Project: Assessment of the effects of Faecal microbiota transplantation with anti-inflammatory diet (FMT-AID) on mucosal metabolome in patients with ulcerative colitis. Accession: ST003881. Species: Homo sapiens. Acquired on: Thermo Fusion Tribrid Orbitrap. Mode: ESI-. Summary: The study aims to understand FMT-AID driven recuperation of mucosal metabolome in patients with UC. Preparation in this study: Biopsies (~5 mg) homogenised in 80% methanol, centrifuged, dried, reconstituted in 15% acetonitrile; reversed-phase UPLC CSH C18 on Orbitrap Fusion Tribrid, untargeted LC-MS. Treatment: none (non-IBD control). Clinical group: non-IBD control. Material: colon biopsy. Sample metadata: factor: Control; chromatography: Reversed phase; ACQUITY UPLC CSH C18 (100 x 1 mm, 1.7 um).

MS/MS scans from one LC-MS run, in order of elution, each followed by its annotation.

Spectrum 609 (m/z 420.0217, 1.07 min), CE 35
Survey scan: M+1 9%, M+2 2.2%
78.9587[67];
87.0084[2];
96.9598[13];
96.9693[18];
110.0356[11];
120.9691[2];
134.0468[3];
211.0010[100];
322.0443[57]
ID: C9H16N3O12P2- fits the precursor and fragments; [M-H]- of C9H17N3O12P2. Structure not assigned.

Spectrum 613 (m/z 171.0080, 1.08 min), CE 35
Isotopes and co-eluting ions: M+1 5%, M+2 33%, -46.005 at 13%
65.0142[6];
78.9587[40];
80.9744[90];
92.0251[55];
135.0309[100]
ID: Composition C5H4ClN4O-; not identified further. (p = 0.99)

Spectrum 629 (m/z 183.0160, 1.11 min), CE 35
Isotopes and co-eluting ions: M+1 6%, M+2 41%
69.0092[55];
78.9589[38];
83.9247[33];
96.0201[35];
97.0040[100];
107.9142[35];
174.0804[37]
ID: Ion C5H3N4O4-, likely [M-H]- of C5H4N4O4; structure open. (p = 0.95).
Possible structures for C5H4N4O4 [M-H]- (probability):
5-Hydroxyisourate, O=C1N=C(O)C2(O)NC(O)=NC2=N1 22%
1,3,6,8-Tetraazaspiro[4.4]nonane-2,4,7,9-tetrone, O=C1NC(=O)C2(N1)NC(=O)NC2=O 15%
7-hydroxy-3,9-dihydropurine-2,6,8-trione, O=c1[nH]c(=O)c2c([nH]1)[nH]c(=O)n2O 9%
O=C1NC(=O)C23NC(=O)NC2(N1)O3 5%
none of these 49%
